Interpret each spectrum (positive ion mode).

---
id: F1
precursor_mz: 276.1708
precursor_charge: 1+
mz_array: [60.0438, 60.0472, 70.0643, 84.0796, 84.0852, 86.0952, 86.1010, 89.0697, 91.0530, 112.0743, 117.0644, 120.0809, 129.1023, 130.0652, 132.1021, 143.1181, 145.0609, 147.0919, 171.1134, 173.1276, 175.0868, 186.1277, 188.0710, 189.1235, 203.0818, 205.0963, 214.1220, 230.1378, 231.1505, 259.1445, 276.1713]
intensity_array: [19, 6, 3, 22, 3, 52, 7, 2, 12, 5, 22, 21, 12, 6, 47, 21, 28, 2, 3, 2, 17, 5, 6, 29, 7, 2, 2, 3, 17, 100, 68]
ann: ["C2H6NO+", null, null, null, null, null, null, null, null, null, null, "C8H10N+ loss of C7H12N2O2", "C6H13N2O+ loss of C9H9NO", "C9H8N+ loss of C6H14N2O2", "C6H14NO2+ loss of C9H8N2", "C7H15N2O+ loss of C8H7NO", null, null, null, null, "C10H11N2O+ loss of C5H11NO", "C13H16N+ loss of C2H6N2O2", "C11H10NO2+ loss of C4H12N2", null, "C11H11N2O2+ loss of C4H11N", null, null, null, null, "C15H19N2O2+ loss of NH3", "precursor"]
ID: Composition C15H22N3O2+; not identified further. Confidence 0.98. Retention 1.1 min.
Chance of each structure for C15H21N3O2 [M+H]+: 0.11 3-(4-aminobutyl)-6-benzylpiperazine-2,5-dione, NCCCCC1NC(=O)C(Cc2ccccc2)NC1=O; 0.89 none of these

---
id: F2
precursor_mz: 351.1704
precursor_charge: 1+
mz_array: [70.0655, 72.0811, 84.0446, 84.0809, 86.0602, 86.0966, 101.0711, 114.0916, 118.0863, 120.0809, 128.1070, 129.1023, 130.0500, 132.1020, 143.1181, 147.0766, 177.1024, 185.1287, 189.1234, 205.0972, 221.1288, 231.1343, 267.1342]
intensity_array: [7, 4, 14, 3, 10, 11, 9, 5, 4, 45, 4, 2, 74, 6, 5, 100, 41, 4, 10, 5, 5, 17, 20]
ann: ["C4H8N+", "C4H10N+", "C4H6NO+", null, "C4H8NO+", "C5H12N+", "C4H9N2O+", "C6H12NO+", "C5H12NO2+", "C8H10N+", null, null, "C5H8NO3+", "C6H14NO2+", "C7H15N2O+", "C5H11N2O3+", "C10H13N2O+ loss of C11H10O2", null, null, "C11H13N2O2+ loss of C10H10O", "C12H17N2O2+ loss of C9H6O", null, null]
ID: Formula C21H22N2O3 ([M+H]+), rings plus double bonds: 12. No structure assigned. Retention 1.1 min.

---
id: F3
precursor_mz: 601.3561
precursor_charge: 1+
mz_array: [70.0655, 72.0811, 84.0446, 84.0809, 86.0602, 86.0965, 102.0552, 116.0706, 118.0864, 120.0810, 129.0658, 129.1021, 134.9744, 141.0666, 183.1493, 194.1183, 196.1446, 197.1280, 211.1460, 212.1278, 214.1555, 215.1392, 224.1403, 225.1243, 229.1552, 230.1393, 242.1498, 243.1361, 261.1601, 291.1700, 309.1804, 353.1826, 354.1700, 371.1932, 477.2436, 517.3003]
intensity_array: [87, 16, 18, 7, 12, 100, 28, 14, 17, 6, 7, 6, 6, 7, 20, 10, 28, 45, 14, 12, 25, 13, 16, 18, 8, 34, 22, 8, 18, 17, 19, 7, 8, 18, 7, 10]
ann: ["C4H8N+", "C4H10N+", "C4H6NO+", "C5H10N+", "C4H8NO+", "C5H12N+", "C4H8NO2+", "C5H10NO2+", "C5H12NO2+", "C8H10N+", "C5H9N2O2+", "C6H13N2O+", null, "C6H9N2O2+", "C10H19N2O+", "C11H16NO2+", "C10H18N3O+", "C10H17N2O2+", null, "C11H18NO3+", "C10H20N3O2+", "C10H19N2O3+", "C11H18N3O2+", "C11H17N2O3+", "C11H21N2O3+", null, "C11H20N3O3+", "C12H15N6+", "C15H21N2O2+", "C16H23N2O3+", "C16H25N2O4+", "C16H25N4O5+", null, "C16H27N4O6+", null, null]
ID: Ion C27H49N6O9+, likely [M+H]+ of C27H48N6O9; structure open. Confidence 0.93. Retention 4.7 min.

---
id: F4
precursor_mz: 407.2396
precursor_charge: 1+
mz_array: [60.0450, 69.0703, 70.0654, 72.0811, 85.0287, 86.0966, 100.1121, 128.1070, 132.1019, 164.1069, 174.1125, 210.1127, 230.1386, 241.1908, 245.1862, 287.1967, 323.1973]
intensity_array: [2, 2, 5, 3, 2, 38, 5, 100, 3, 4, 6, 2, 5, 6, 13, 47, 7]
ann: [null, null, "C4H8N+", null, null, "C5H12N+", "C6H14N+", "C7H14NO+", null, null, "C8H16NO3+", null, "C11H20NO4+ loss of C7H15NO4", "C13H25N2O2+ loss of C5H10O6", "C12H25N2O3+ loss of C6H10O5", "C14H27N2O4+ loss of C4H8O4", "C17H27N2O4+ loss of CH8O4"]
ID: Best formula C18H34N2O8 as [M+H]+; not identified further. Retention 5.3 min.

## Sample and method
Source: Bacteroides thetaiotaomicron
Acquired on: Q Exactive
Preparation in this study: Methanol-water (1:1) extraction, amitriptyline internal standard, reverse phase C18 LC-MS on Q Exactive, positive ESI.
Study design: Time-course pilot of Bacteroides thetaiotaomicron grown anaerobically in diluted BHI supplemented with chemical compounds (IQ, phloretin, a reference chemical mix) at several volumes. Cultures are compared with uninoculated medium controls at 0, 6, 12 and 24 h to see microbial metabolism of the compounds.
Extract: methanol-water (1:1)
Setting: anaerobic
Treatment: IQ
Method: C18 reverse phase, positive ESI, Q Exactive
Material: culture supernatant
Strain: VPI-5482
Dose: 10 uL
Time: 12 h
Medium: diluted BHI
Study: Bacteroides thetaiotaomicron
Repository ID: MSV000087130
